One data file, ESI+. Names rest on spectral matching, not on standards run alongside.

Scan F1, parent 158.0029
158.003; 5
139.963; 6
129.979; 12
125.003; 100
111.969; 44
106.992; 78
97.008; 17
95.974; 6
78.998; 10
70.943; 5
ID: Unknown. RT 2.2 min.

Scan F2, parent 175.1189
175.119; 100 [C6H15N4O2+ precursor]
158.093; 19 [C6H12N3O2+ (NH3 lost)]
157.108; 4 [C6H13N4O+ (H2O lost)]
147.031; 5
144.966; 2
133.950; 2
130.098; 18 [C5H12N3O+ (CH3NO lost)]
129.020; 26
128.020; 2
126.956; 6
116.071; 46 [C5H10NO2+ (CH5N3 lost)]
112.087; 5 [C5H10N3+ (CH5NO2 lost)]
111.010; 7
101.025; 3
92.950; 4
72.081; 3 [C4H10N+ (C2H5N3O2 lost)]
70.066; 45 [C4H8N+ (C2H7N3O2 lost)]
60.056; 42
ID: [M+H]+ of C6H14N4O2. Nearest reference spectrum Arginine, N=C(N)NCCCC(N)C(=O)O; the fit is partial, so an isomer is as likely. Compound class: Carboxylic acids and derivatives. RT 2.7 min.

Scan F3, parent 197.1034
197.103; 12 [C8H13N4O2+ precursor]
180.077; 32 [C8H10N3O2+ (NH3 lost)]
179.093; 21 [C8H11N4O+ (H2O lost)]
156.077; 5 [C6H10N3O2+ (C2H3N lost)]
152.082; 67 [C7H10N3O+ (CH3NO lost)]
136.087; 6 [C7H10N3+ (CH3NO2 lost)]
110.072; 100 [C5H8N3+ (C3H5NO2 lost)]
95.061; 61 [C5H7N2+ (C3H6N2O2 lost)]
ID: C8H13N4O2+; most likely C8H12N4O2 as [M+H]+. No structure assigned. Class: Carboxylic acids and derivatives. (p = 0.76). RT 3.0 min.
Candidates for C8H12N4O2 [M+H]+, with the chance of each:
  N-acetyl-2-amino-3-(1H-imidazol-5-yl)propanamide, CC(=O)NC(=O)C(N)Cc1cnc[nH]1 (30%)
  2-acetamido-3-(1H-imidazol-5-yl)propanamide, CC(=O)NC(Cc1cnc[nH]1)C(N)=O (30%)
  CC(=N)NC(Cc1cnc[nH]1)C(=O)O (in silico) (3%)
  none of these (37%)

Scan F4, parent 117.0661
117.066; 100 [C4H9N2O2+ precursor]
104.063; 6
99.056; 6 [C4H7N2O+ (H2O lost)]
85.040; 60 [C3H5N2O+ (CH4O lost)]
76.040; 24 [C2H6NO2+ (C2H3N lost)]
72.045; 8 [C3H6NO+ (CH3NO lost)]
71.061; 14 [C3H7N2+ (CH2O2 lost)]
59.061; 18 [C2H7N2+ (C2H2O2 lost)]
58.029; 13 [C2H4NO+ (C2H5NO lost)]
56.050; 46 [C3H6N+ (CH3NO2 lost)]
ID: The ion is C4H9N2O2+. (p = 1.00). RT 3.1 min.

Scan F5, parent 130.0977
130.098; 8 [C5H12N3O+ precursor]
120.024; 5
112.087; 16 [C5H10N3+ (H2O lost)]
97.008; 14
85.029; 4
84.045; 100 [C4H6NO+ (CH6N2 lost)]
78.998; 4
70.066; 72 [C4H8N+ (CH4N2O lost)]
ID: The ion is C5H12N3O+. (p = 0.97). RT 3.2 min.

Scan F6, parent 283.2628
283.263; 100 [C18H35O2+ precursor]
268.977; 4
265.253; 6 [C18H33O+ (H2O lost)]
227.043; 4
149.133; 5 [C11H17+ (C7H18O2 lost)]
135.117; 7 [C10H15+ (C8H20O2 lost)]
123.117; 6 [C9H15+ (C9H20O2 lost)]
121.101; 7 [C9H13+ (C9H22O2 lost)]
109.102; 15 [C8H13+ (C10H22O2 lost)]
97.102; 13 [C7H13+ (C11H22O2 lost)]
95.086; 28 [C7H11+ (C11H24O2 lost)]
83.086; 14 [C6H11+]
81.070; 19 [C6H9+]
71.050; 5 [C4H7O+]
69.071; 15 [C5H9+]
67.055; 5 [C5H7+]
57.071; 9 [C4H9+]
55.055; 5 [C4H7+]
ID: C18H35O2+; most likely C18H34O2 as [M+H]+. No structure assigned. (p = 0.77). RT 3.6 min.

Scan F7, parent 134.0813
134.081; 15 [C5H12NO3+ precursor]
116.071; 78 [C5H10NO2+ (H2O lost)]
106.087; 100 [C4H12NO2+ (CO lost)]
88.076; 89 [C4H10NO+ (CH2O2 lost)]
72.045; 10 [C3H6NO+ (C2H6O2 lost)]
70.066; 43 [C4H8N+ (CH2O2 + H2O lost)]
ID: [M+H]+ of N,N-Bis(2-hydroxyethyl)formamide (C5H11NO3); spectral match. C(O)CN(C=O)CCO. RT 3.8 min.

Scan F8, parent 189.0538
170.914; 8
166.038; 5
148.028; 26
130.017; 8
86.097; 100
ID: No annotation. RT 3.9 min.

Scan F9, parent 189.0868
189.087; 7 [C7H13N2O4+ precursor]
172.061; 11 [C7H10NO4+ (NH3 lost)]
170.914; 10
148.027; 14
147.077; 5 [C5H11N2O3+ (C2H2O lost)]
130.050; 100 [C5H8NO3+ (C2H5NO lost)]
129.066; 5 [C5H9N2O2+ (C2H4O2 lost)]
86.097; 10 [C5H12N+ (C2HNO4 lost)]
84.045; 21 [C4H6NO+ (C3H7NO3 lost)]
ID: The ion is C7H13N2O4+. Class: Carboxylic acids and derivatives. Possibly formed in the source. (p = 1.00). RT 4.0 min.

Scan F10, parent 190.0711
172.061; 5 [C7H10NO4+ (H2O lost)]
148.061; 20 [C5H10NO4+ (C2H2O lost)]
130.050; 100 [C5H8NO3+ (piece *CC(N=C(C)O)C(=O)O)]
102.055; 14 [C4H8NO2+ (C3H4O3 lost)]
84.045; 19 [C4H6NO+ (C3H6O4 lost)]
ID: [M+H]+, C7H11NO5, CC(O)=NC(CCC(=O)O)C(=O)O, N-acetyl-dl-glutamic acid [level 2]. Belongs to Carboxylic acids and derivatives. RT 4.2 min.

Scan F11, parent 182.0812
182.081; 7 [C9H12NO3+ precursor]
165.055; 55 [C9H9O3+ (NH3 lost)]
147.044; 17 [C9H7O2+ (H2O + NH3 lost)]
136.076; 100 [C8H10NO+ (CH2O2 lost)]
123.044; 28 [C7H7O2+ (C2H5NO lost)]
119.050; 15 [C8H7O+ (CH5NO2 lost)]
ID: [M+H]+ of Tyrosine (C9H11NO3); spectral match. NC(Cc1ccc(O)cc1)C(=O)O. Belongs to Carboxylic acids and derivatives. RT 4.2 min.

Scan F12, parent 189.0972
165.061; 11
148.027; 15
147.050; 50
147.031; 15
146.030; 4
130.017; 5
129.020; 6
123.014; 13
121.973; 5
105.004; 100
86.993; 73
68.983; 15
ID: Unknown. RT 4.6 min.

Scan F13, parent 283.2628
283.263; 100 [C18H35O2+ precursor]
265.252; 8
247.243; 7 [C18H31+ (2 H2O lost)]
165.164; 5 [C12H21+ (C6H14O2 lost)]
149.132; 5 [C11H17+ (C7H18O2 lost)]
135.117; 10 [C10H15+ (C8H20O2 lost)]
121.102; 5 [C9H13+ (C9H22O2 lost)]
109.102; 12 [C8H13+ (C10H22O2 lost)]
97.102; 12 [C7H13+ (C11H22O2 lost)]
95.086; 22 [C7H11+ (C11H24O2 lost)]
93.070; 5 [C7H9+ (C11H26O2 lost)]
85.102; 5 [C6H13+ (C12H22O2 lost)]
83.086; 12 [C6H11+]
81.071; 19 [C6H9+]
71.086; 5 [C5H11+]
69.070; 17 [C5H9+]
67.055; 7 [C5H7+]
57.071; 6 [C4H9+]
ID: C18H35O2+; most likely C18H34O2 as [M+H]+. No structure assigned. (p = 0.80). RT 4.7 min.

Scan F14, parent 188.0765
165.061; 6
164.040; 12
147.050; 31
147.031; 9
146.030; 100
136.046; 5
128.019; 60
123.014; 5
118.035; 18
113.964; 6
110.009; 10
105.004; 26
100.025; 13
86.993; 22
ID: No annotation. RT 5.0 min.

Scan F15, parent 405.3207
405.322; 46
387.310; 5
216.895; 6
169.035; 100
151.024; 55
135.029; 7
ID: No annotation. RT 5.1 min.

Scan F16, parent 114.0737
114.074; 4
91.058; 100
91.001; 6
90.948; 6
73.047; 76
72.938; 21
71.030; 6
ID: Unassigned. RT 6.1 min.

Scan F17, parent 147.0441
147.044; 100 [C9H7O2+ precursor]
124.015; 27
123.965; 23
119.049; 94 [C8H7O+ (CO lost)]
91.055; 22 [C7H7+ (C2O2 lost)]
ID: The ion is C9H7O2+. (p = 1.00). RT 6.8 min.

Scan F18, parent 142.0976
142.098; 10 [C6H12N3O+ precursor]
118.968; 5
101.072; 36 [C4H9N2O+ (C2H3N lost)]
100.087; 18 [C4H10N3+ (C2H2O lost)]
60.045; 40 [C2H6NO+ (C4H6N2 lost)]
59.061; 100 [C2H7N2+ (C4H5NO lost)]
ID: The ion is C6H12N3O+. Class: Carboxylic acids and derivatives. (p = 0.98). RT 7.0 min.

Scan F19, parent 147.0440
147.044; 100 [C9H7O2+ precursor]
124.015; 9
123.965; 7
119.049; 84 [C8H7O+ (CO lost)]
91.055; 20 [C7H7+ (C2O2 lost)]
ID: The ion is C9H7O2+. (p = 1.00). RT 7.4 min.

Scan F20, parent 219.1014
219.102; 100 [C13H15O3+ precursor]
201.164; 5
201.091; 32 [C13H13O2+ (H2O lost)]
191.107; 4 [C12H15O2+ (CO lost)]
189.091; 66 [C12H13O2+ (CH2O lost)]
186.067; 5
177.976; 9
176.972; 11
175.075; 6 [C11H11O2+ (C2H4O lost)]
174.068; 22 [C11H10O2+•]
172.943; 4
169.065; 7 [C12H9O+ (CH6O2 lost)]
159.081; 16 [C11H11O+ (C2H4O2 lost)]
157.065; 10 [C11H9O+ (C2H6O2 lost)]
141.070; 5 [C11H9+ (C2H6O3 lost)]
131.086; 10 [C10H11+ (C3H4O3 lost)]
129.070; 5 [C10H9+ (C3H6O3 lost)]
128.951; 4
ID: The ion is C13H15O3+. (p = 1.00). RT 8.1 min.

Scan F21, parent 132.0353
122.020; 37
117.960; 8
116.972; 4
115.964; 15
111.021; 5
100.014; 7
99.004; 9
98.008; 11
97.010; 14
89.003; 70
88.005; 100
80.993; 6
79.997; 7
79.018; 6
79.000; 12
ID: No annotation. RT 8.8 min.

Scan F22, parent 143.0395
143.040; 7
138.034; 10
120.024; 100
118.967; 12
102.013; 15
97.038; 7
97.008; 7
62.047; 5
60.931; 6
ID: Not annotated. RT 8.8 min.

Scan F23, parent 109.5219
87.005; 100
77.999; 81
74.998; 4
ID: No annotation. RT 8.8 min.

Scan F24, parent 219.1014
219.102; 100 [C13H15O3+ precursor]
201.164; 4
201.091; 26 [C13H13O2+ (H2O lost)]
191.107; 5 [C12H15O2+ (CO lost)]
189.091; 60 [C12H13O2+ (CH2O lost)]
177.975; 13
176.972; 7
175.075; 5 [C11H11O2+ (C2H4O lost)]
174.068; 17 [C11H10O2+•]
172.952; 9
169.065; 4 [C12H9O+ (CH6O2 lost)]
159.081; 12 [C11H11O+ (C2H4O2 lost)]
157.065; 9 [C11H9O+ (C2H6O2 lost)]
154.942; 7
141.070; 6 [C11H9+ (C2H6O3 lost)]
136.931; 6
131.086; 10 [C10H11+ (C3H4O3 lost)]
129.070; 4 [C10H9+ (C3H6O3 lost)]
ID: The ion is C13H15O3+. (p = 1.00). RT 9.0 min.

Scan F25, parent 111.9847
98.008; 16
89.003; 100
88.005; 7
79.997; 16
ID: No annotation. RT 9.3 min.

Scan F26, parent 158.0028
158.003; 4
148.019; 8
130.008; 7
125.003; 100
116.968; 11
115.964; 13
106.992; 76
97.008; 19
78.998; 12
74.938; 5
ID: No annotation. RT 9.7 min.

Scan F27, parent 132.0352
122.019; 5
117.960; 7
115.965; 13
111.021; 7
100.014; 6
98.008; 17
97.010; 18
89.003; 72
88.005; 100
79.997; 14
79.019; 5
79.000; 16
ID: No confident match or formula. RT 11.1 min.

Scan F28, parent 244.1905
226.180; 100 [C13H24NO2+ (H2O lost)]
208.169; 7
198.185; 5 [C12H24NO+ (CH2O2 lost)]
181.159; 5 [C12H21O+ (CH5NO2 lost)]
180.175; 22 [C12H22N+ (CH2O2 + H2O lost)]
163.148; 11 [C12H19+ (CH7NO3 lost)]
83.086; 5 [C6H11+ (C7H15NO3 lost)]
81.070; 5 [C6H9+ (C7H17NO3 lost)]
ID: C13H26NO3+; most likely C13H25NO3 as [M+H]+. No structure assigned. Class: Fatty Acyls. (p = 0.98). RT 11.1 min.
Candidates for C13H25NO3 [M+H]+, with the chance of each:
  13-amino-13-oxotridecanoic acid, NC(=O)CCCCCCCCCCCC(=O)O (in silico) (21%)
  none of these (79%)

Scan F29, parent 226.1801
226.180; 100 [C13H24NO2+ precursor]
208.170; 11 [C13H22NO+ (H2O lost)]
198.185; 9 [C12H24NO+ (CO lost)]
181.159; 9 [C12H21O+ (CH3NO lost)]
180.175; 50 [C12H22N+ (CH2O2 lost)]
173.133; 7 [C13H17+ (2 H2O + NH3 lost)]
163.148; 22 [C12H19+ (CH5NO2 lost)]
161.970; 17
161.945; 9
143.959; 9
121.101; 8 [C9H13+ (C4H11NO2 lost)]
117.980; 11
107.086; 8 [C8H11+ (C5H13NO2 lost)]
97.102; 9 [C7H13+ (C6H11NO2 lost)]
95.086; 12 [C7H11+ (C6H13NO2 lost)]
83.086; 13 [C6H11+ (C7H13NO2 lost)]
81.071; 14 [C6H9+ (C7H15NO2 lost)]
67.055; 5 [C5H7+ (C8H17NO2 lost)]
ID: The ion is C13H24NO2+. (p = 1.00). RT 11.1 min.
Candidates, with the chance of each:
  13-amino-13-oxotridecanoic acid, NC(=O)CCCCCCCCCCCC(=O)O as [M+H-H2O]+ (in silico) (9%)
  azacyclotetradecane-2,14-dione, O=C1CCCCCCCCCCCC(=O)N1 as [M+H]+ (5%)
  none of these (86%)

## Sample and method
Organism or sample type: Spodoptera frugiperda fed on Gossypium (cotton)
Acquired on: Q Exactive
Preparation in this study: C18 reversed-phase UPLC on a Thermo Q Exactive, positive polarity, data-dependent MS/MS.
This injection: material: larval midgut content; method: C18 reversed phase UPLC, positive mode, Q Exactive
Title: Massive Cotton pos gutcontent faeces
Repository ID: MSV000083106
